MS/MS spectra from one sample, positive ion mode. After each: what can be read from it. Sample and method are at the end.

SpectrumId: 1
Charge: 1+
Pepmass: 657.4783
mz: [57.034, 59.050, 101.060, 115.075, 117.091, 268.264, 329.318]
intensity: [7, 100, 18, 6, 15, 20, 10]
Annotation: Best structure, with high confidence: PPG (11), CC(O)COC(C)COC(C)COC(C)COC(C)COC(C)COC(C)COC(C)COC(C)COC(C)COC(C)CO (C33H68O12, [M+H]+). Likely class: Organooxygen compounds. Confidence 0.92. tR 15.9 min.
Fragment ions: 117.091 C6H13O2+; 115.075 C6H11O2+; 101.060 C5H9O2+; 59.050 C3H7O+; 57.034 C3H5O+
Possible structures for C33H68O12 [M+H]+ (probability): PPG (11), CC(O)COC(C)COC(C)COC(C)COC(C)COC(C)COC(C)COC(C)COC(C)COC(C)COC(C)CO (92%); something else (8%)

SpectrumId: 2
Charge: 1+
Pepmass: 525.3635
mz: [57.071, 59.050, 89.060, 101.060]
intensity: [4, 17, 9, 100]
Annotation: Composition C26H53O10+; not identified further. Confidence 0.94. tR 15.9 min.
Fragment ions: 101.060 C5H9O2+; 89.060 C4H9O2+; 59.050 C3H7O+; 57.071 C4H9+

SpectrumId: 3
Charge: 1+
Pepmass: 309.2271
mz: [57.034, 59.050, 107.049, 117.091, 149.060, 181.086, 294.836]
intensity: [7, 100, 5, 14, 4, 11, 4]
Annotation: Likely formula C15H32O6 ([M+H]+, ion C15H33O6+). Likely class: Organooxygen compounds. Confidence 0.99. tR 15.9 min.
Fragment ions: 117.091 C6H13O2+; 107.049 C7H7O+; 59.050 C3H7O+; 57.034 C3H5O+
Possible structures for C15H32O6 [M+H]+ (probability): PPG (5), CC(O)COC(C)COC(C)COC(C)COC(C)CO (14%); CC(O)COCC(C)OC(C)COCC(C)OC(C)CO (5%); something else (81%)

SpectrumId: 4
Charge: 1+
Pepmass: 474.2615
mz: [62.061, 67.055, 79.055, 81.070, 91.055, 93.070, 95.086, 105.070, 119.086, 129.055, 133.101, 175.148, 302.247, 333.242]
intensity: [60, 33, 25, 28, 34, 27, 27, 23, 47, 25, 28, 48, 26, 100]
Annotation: lysophosphatidylethanolamine; LPE 18:4; C23H40NO7P; [M+H]+. tR 15.9 min.
Fragment ions: 175.148 C13H19+; 133.101 C10H13+; 129.055 C6H9O3+; 119.086 C9H11+; 105.070 C8H9+; 95.086 C7H11+; 93.070 C7H9+; 91.055 C7H7+; 81.070 C6H9+; 79.055 C6H7+; 67.055 C5H7+; 62.061 C2H8NO+

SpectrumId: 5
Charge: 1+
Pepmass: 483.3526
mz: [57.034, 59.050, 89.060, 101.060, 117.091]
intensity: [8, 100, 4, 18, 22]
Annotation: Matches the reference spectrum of PPG (8). Formula C24H50O9, ion [M+H]+, structure CC(O)COC(C)COC(C)COC(C)COC(C)COC(C)COC(C)COC(C)CO. Belongs to Organic oxygen compounds > Organooxygen compounds. tR 15.9 min.
Fragment ions: 117.091 C6H13O2+; 59.050 C3H7O+; 57.034 C3H5O+

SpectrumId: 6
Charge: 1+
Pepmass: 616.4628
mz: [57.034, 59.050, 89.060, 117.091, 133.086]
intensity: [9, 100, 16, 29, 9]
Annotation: PPG (10), CC(O)COC(C)COC(C)COC(C)COC(C)COC(C)COC(C)COC(C)COC(C)COC(C)CO or a close isomer (C30H62O11, [M+NH4]+). Likely class: Organooxygen compounds. Confidence 0.96. tR 16.0 min.
Fragment ions: 133.086 C6H13O3+; 117.091 C6H13O2+; 89.060 C4H9O2+; 59.050 C3H7O+; 57.034 C3H5O+
Possible structures for C30H62O11 [M+NH4]+ (probability): PPG (10), CC(O)COC(C)COC(C)COC(C)COC(C)COC(C)COC(C)COC(C)COC(C)COC(C)CO (34%); something else (66%)

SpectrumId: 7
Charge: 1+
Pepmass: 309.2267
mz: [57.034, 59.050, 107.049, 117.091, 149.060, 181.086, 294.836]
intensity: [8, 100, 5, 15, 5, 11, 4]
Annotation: Likely formula C15H32O6 ([M+H]+, ion C15H33O6+). Likely class: Organooxygen compounds. Confidence 0.99. tR 16.0 min.
Fragment ions: 117.091 C6H13O2+; 107.049 C7H7O+; 59.050 C3H7O+; 57.034 C3H5O+
Possible structures for C15H32O6 [M+H]+ (probability): PPG (5), CC(O)COC(C)COC(C)COC(C)COC(C)CO (14%); CC(O)COCC(C)OC(C)COCC(C)OC(C)CO (5%); something else (81%)

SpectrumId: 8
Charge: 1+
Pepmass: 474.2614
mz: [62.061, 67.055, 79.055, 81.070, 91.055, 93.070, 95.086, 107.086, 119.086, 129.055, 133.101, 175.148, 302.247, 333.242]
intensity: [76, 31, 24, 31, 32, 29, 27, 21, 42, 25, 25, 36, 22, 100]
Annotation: Fragments are those of a lysophosphatidylethanolamine. Mass fits LPE 18:4, C23H40NO7P, as [M+H]+. Double-bond position and branching are not determined. tR 16.0 min.
Fragment ions: 175.148 C13H19+; 133.101 C10H13+; 129.055 C6H9O3+; 119.086 C9H11+; 107.086 C8H11+; 95.086 C7H11+; 93.070 C7H9+; 91.055 C7H7+; 81.070 C6H9+; 79.055 C6H7+; 67.055 C5H7+; 62.061 C2H8NO+

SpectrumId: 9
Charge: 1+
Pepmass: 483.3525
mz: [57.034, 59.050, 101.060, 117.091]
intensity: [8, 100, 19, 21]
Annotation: [M+H]+ of PPG (8) (C24H50O9); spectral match. CC(O)COC(C)COC(C)COC(C)COC(C)COC(C)COC(C)COC(C)CO. Compound class: Organic oxygen compounds > Organooxygen compounds. tR 16.0 min.
Fragment ions: 117.091 C6H13O2+; 59.050 C3H7O+; 57.034 C3H5O+

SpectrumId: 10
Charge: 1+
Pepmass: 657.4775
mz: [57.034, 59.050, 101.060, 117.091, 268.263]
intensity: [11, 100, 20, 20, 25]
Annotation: Best structure, with high confidence: PPG (11), CC(O)COC(C)COC(C)COC(C)COC(C)COC(C)COC(C)COC(C)COC(C)COC(C)COC(C)CO (C33H68O12, [M+H]+). Likely class: Organooxygen compounds. Confidence 0.92. tR 16.0 min.
Fragment ions: 117.091 C6H13O2+; 101.060 C5H9O2+; 59.050 C3H7O+; 57.034 C3H5O+
Possible structures for C33H68O12 [M+H]+ (probability): PPG (11), CC(O)COC(C)COC(C)COC(C)COC(C)COC(C)COC(C)COC(C)COC(C)COC(C)COC(C)CO (92%); something else (8%)

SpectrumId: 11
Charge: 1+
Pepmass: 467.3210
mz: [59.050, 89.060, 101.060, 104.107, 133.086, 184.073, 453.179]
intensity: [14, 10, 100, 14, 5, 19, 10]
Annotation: Likely formula C23H46O9 ([M+H]+, ion C23H47O9+). Confidence 0.94. tR 16.1 min.
Fragment ions: 184.073 C9H12O4+•; 133.086 C6H13O3+; 101.060 C5H9O2+; 89.060 C4H9O2+; 59.050 C3H7O+
Possible structures for C23H46O9 [M+H]+ (probability): CC(=O)OC(C)COC(C)COC(C)COC(C)COC(C)COC(C)COC(C)CO (in silico) (10%); CC(=O)OCC(C)OCC(C)OCC(C)OCC(C)OCC(C)OCC(C)OCC(C)O (in silico) (4%); something else (86%)

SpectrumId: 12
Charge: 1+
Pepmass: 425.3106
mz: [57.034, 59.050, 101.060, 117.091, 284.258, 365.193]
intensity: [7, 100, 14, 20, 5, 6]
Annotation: PPG (7), C21H44O8, [M+H]+, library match (level 2). SMILES O(CC(C)OCC(C)OCC(C)OCC(C)OCC(C)OCC(C)O)C(C)CO. Belongs to Organic oxygen compounds > Organooxygen compounds. tR 16.1 min.
Fragment ions: 117.091 C6H13O2+; 59.050 C3H7O+; 57.034 C3H5O+

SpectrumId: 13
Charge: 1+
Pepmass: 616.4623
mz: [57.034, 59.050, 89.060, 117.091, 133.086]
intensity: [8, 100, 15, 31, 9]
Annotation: PPG (10), CC(O)COC(C)COC(C)COC(C)COC(C)COC(C)COC(C)COC(C)COC(C)COC(C)CO or a close isomer (C30H62O11, [M+NH4]+). Likely class: Organooxygen compounds. Confidence 0.96. tR 16.1 min.
Fragment ions: 133.086 C6H13O3+; 117.091 C6H13O2+; 89.060 C4H9O2+; 59.050 C3H7O+; 57.034 C3H5O+
Possible structures for C30H62O11 [M+NH4]+ (probability): PPG (10), CC(O)COC(C)COC(C)COC(C)COC(C)COC(C)COC(C)COC(C)COC(C)COC(C)CO (34%); something else (66%)

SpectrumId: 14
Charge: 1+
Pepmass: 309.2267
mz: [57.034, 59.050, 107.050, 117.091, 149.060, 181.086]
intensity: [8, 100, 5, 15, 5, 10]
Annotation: Likely formula C15H32O6 ([M+H]+, ion C15H33O6+). Likely class: Organooxygen compounds. Confidence 0.99. tR 16.1 min.
Fragment ions: 117.091 C6H13O2+; 107.050 C7H7O+; 59.050 C3H7O+; 57.034 C3H5O+
Possible structures for C15H32O6 [M+H]+ (probability): PPG (5), CC(O)COC(C)COC(C)COC(C)COC(C)CO (14%); CC(O)COCC(C)OC(C)COCC(C)OC(C)CO (5%); something else (81%)

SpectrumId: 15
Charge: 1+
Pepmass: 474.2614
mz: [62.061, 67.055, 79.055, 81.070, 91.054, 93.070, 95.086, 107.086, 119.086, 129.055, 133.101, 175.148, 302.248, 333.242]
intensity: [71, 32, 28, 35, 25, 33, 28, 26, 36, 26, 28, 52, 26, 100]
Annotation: lysophosphatidylethanolamine; LPE 18:4; C23H40NO7P; [M+H]+. Double-bond position and branching are not determined. tR 16.1 min.
Fragment ions: 175.148 C13H19+; 133.101 C10H13+; 129.055 C6H9O3+; 119.086 C9H11+; 107.086 C8H11+; 95.086 C7H11+; 93.070 C7H9+; 91.054 C7H7+; 81.070 C6H9+; 79.055 C6H7+; 67.055 C5H7+; 62.061 C2H8NO+

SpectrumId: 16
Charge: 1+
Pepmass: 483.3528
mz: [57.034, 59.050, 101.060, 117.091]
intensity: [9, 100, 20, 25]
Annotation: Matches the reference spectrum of PPG (8). Formula C24H50O9, ion [M+H]+, structure CC(O)COC(C)COC(C)COC(C)COC(C)COC(C)COC(C)COC(C)CO. Belongs to Organic oxygen compounds / Organooxygen compounds. tR 16.1 min.
Fragment ions: 117.091 C6H13O2+; 59.050 C3H7O+; 57.034 C3H5O+

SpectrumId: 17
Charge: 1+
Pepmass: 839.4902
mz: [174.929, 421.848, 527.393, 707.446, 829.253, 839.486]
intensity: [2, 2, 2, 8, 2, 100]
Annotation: Unassigned. tR 16.1 min.

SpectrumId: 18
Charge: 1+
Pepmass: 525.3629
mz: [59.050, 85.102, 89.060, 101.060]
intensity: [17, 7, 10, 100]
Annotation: Composition C26H53O10+; not identified further. Confidence 0.94. tR 16.1 min.
Fragment ions: 101.060 C5H9O2+; 89.060 C4H9O2+; 85.102 C6H13+; 59.050 C3H7O+

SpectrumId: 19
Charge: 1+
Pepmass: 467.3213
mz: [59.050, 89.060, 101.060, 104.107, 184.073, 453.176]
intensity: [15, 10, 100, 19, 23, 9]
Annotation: Likely formula C23H46O9 ([M+H]+, ion C23H47O9+). Confidence 0.94. tR 16.2 min.
Fragment ions: 184.073 C9H12O4+•; 101.060 C5H9O2+; 89.060 C4H9O2+; 59.050 C3H7O+
Possible structures for C23H46O9 [M+H]+ (probability): CC(=O)OC(C)COC(C)COC(C)COC(C)COC(C)COC(C)COC(C)CO (in silico) (10%); CC(=O)OCC(C)OCC(C)OCC(C)OCC(C)OCC(C)OCC(C)OCC(C)O (in silico) (4%); something else (86%)

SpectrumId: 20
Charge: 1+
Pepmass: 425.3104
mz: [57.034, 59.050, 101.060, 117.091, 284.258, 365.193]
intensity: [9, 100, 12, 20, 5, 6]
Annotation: C21H44O8, seen as [M+H]+. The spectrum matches PPG (7), C(OC(C)COC(C)COC(C)COC(C)COC(C)COC(C)CO)C(C)O (MSI level 2). Compound class: Organic oxygen compounds > Organooxygen compounds. tR 16.2 min.
Fragment ions: 117.091 C6H13O2+; 59.050 C3H7O+; 57.034 C3H5O+

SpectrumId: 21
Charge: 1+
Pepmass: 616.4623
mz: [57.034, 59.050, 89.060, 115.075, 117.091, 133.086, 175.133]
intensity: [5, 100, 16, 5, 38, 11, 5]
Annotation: PPG (10), CC(O)COC(C)COC(C)COC(C)COC(C)COC(C)COC(C)COC(C)COC(C)COC(C)CO or a close isomer (C30H62O11, [M+NH4]+). Likely class: Organooxygen compounds. Confidence 0.95. tR 16.2 min.
Fragment ions: 175.133 C9H19O3+; 133.086 C6H13O3+; 117.091 C6H13O2+; 115.075 C6H11O2+; 89.060 C4H9O2+; 59.050 C3H7O+; 57.034 C3H5O+
Possible structures for C30H62O11 [M+NH4]+ (probability): PPG (10), CC(O)COC(C)COC(C)COC(C)COC(C)COC(C)COC(C)COC(C)COC(C)COC(C)CO (34%); something else (66%)

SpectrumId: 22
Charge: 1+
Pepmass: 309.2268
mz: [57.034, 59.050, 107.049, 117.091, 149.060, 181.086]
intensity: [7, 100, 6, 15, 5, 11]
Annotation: Likely formula C15H32O6 ([M+H]+, ion C15H33O6+). Likely class: Organooxygen compounds. Confidence 0.99. tR 16.2 min.
Fragment ions: 117.091 C6H13O2+; 107.049 C7H7O+; 59.050 C3H7O+; 57.034 C3H5O+
Possible structures for C15H32O6 [M+H]+ (probability): PPG (5), CC(O)COC(C)COC(C)COC(C)COC(C)CO (14%); CC(O)COCC(C)OC(C)COCC(C)OC(C)CO (5%); something else (81%)

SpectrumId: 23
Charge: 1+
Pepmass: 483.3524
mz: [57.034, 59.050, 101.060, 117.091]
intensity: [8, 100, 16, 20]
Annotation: [M+H]+ of PPG (8) (C24H50O9); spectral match. CC(O)COC(C)COC(C)COC(C)COC(C)COC(C)COC(C)COC(C)CO. Belongs to Organooxygen compounds. tR 16.2 min.
Fragment ions: 117.091 C6H13O2+; 59.050 C3H7O+; 57.034 C3H5O+

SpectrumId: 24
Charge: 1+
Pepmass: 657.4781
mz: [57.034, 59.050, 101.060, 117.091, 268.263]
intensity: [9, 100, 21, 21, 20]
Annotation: Best structure, with high confidence: PPG (11), CC(O)COC(C)COC(C)COC(C)COC(C)COC(C)COC(C)COC(C)COC(C)COC(C)COC(C)CO (C33H68O12, [M+H]+). Likely class: Organooxygen compounds. Confidence 0.92. tR 16.2 min.
Fragment ions: 117.091 C6H13O2+; 101.060 C5H9O2+; 59.050 C3H7O+; 57.034 C3H5O+
Possible structures for C33H68O12 [M+H]+ (probability): PPG (11), CC(O)COC(C)COC(C)COC(C)COC(C)COC(C)COC(C)COC(C)COC(C)COC(C)COC(C)CO (92%); something else (8%)

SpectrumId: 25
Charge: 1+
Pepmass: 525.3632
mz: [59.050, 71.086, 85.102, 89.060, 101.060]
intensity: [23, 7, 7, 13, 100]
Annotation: Composition C26H53O10+; not identified further. Confidence 0.94. tR 16.2 min.
Fragment ions: 101.060 C5H9O2+; 89.060 C4H9O2+; 85.102 C6H13+; 71.086 C5H11+; 59.050 C3H7O+

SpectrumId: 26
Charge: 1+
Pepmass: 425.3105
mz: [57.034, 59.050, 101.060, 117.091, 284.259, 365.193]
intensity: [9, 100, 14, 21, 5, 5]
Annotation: PPG (7), C21H44O8, [M+H]+, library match (level 2). SMILES CC(O)COC(C)COC(C)COC(C)COC(C)COC(C)COC(C)CO. (Organic oxygen compounds > Organooxygen compounds). tR 16.3 min.
Fragment ions: 117.091 C6H13O2+; 59.050 C3H7O+; 57.034 C3H5O+

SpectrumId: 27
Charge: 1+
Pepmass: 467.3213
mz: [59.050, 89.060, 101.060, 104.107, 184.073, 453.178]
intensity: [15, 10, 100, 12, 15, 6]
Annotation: Likely formula C23H46O9 ([M+H]+, ion C23H47O9+). Confidence 0.95. tR 16.3 min.
Fragment ions: 184.073 C9H12O4+•; 101.060 C5H9O2+; 89.060 C4H9O2+; 59.050 C3H7O+
Possible structures for C23H46O9 [M+H]+ (probability): CC(=O)OC(C)COC(C)COC(C)COC(C)COC(C)COC(C)COC(C)CO (in silico) (10%); CC(=O)OCC(C)OCC(C)OCC(C)OCC(C)OCC(C)OCC(C)OCC(C)O (in silico) (4%); something else (86%)

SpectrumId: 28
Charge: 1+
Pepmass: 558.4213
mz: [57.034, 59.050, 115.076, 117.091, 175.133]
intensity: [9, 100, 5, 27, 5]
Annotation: PPG (9), CC(O)COC(C)COC(C)COC(C)COC(C)COC(C)COC(C)COC(C)COC(C)CO or a close isomer (C27H56O10, [M+NH4]+). Likely class: Organooxygen compounds. Confidence 0.93. tR 16.3 min.
Fragment ions: 175.133 C9H19O3+; 117.091 C6H13O2+; 115.076 C6H11O2+; 59.050 C3H7O+; 57.034 C3H5O+
Possible structures for C27H56O10 [M+NH4]+ (probability): PPG (9), CC(O)COC(C)COC(C)COC(C)COC(C)COC(C)COC(C)COC(C)COC(C)CO (49%); something else (51%)

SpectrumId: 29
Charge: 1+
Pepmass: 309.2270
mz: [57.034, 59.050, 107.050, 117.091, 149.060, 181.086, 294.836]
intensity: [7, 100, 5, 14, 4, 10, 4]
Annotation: Likely formula C15H32O6 ([M+H]+, ion C15H33O6+). Likely class: Organooxygen compounds. Confidence 0.99. tR 16.3 min.
Fragment ions: 117.091 C6H13O2+; 107.050 C7H7O+; 59.050 C3H7O+; 57.034 C3H5O+
Possible structures for C15H32O6 [M+H]+ (probability): PPG (5), CC(O)COC(C)COC(C)COC(C)COC(C)CO (14%); CC(O)COCC(C)OC(C)COCC(C)OC(C)CO (5%); something else (81%)

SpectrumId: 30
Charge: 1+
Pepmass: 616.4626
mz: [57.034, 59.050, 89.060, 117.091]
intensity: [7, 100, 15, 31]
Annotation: PPG (10), CC(O)COC(C)COC(C)COC(C)COC(C)COC(C)COC(C)COC(C)COC(C)COC(C)CO or a close isomer (C30H62O11, [M+NH4]+). Likely class: Organooxygen compounds. Confidence 0.96. tR 16.3 min.
Fragment ions: 117.091 C6H13O2+; 89.060 C4H9O2+; 59.050 C3H7O+; 57.034 C3H5O+
Possible structures for C30H62O11 [M+NH4]+ (probability): PPG (10), CC(O)COC(C)COC(C)COC(C)COC(C)COC(C)COC(C)COC(C)COC(C)COC(C)CO (34%); something else (66%)

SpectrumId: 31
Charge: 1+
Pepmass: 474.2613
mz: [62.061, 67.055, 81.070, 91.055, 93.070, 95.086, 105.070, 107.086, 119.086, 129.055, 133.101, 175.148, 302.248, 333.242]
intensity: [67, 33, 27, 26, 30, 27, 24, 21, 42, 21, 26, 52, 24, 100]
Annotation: lysophosphatidylethanolamine; LPE 18:4; C23H40NO7P; [M+H]+. tR 16.3 min.
Fragment ions: 302.248 C20H32NO+; 175.148 C13H19+; 133.101 C10H13+; 129.055 C6H9O3+; 119.086 C9H11+; 107.086 C8H11+; 105.070 C8H9+; 95.086 C7H11+; 93.070 C7H9+; 91.055 C7H7+; 81.070 C6H9+; 67.055 C5H7+; 62.061 C2H8NO+

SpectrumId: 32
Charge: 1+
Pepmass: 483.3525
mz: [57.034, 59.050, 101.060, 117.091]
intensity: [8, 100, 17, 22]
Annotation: C24H50O9, seen as [M+H]+. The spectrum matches PPG (8), CC(O)COC(C)COC(C)COC(C)COC(C)COC(C)COC(C)COC(C)CO (MSI level 2). Class: Organic oxygen compounds > Organooxygen compounds. tR 16.3 min.
Fragment ions: 117.091 C6H13O2+; 59.050 C3H7O+; 57.034 C3H5O+

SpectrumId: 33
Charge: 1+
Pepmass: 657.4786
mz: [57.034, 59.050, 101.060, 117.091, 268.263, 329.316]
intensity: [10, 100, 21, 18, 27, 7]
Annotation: Best structure, with high confidence: PPG (11), CC(O)COC(C)COC(C)COC(C)COC(C)COC(C)COC(C)COC(C)COC(C)COC(C)COC(C)CO (C33H68O12, [M+H]+). Likely class: Organooxygen compounds. Confidence 0.92. tR 16.3 min.
Fragment ions: 117.091 C6H13O2+; 101.060 C5H9O2+; 59.050 C3H7O+; 57.034 C3H5O+
Possible structures for C33H68O12 [M+H]+ (probability): PPG (11), CC(O)COC(C)COC(C)COC(C)COC(C)COC(C)COC(C)COC(C)COC(C)COC(C)COC(C)CO (92%); something else (8%)

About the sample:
Source: Bathymodiolus brooksi
Mass spectrometer: Q Exactive
Study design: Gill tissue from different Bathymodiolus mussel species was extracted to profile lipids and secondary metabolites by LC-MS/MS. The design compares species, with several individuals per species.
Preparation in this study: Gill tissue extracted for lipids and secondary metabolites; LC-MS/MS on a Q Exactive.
Run details: material: gill tissue
Dataset: Bathymodiolus comp
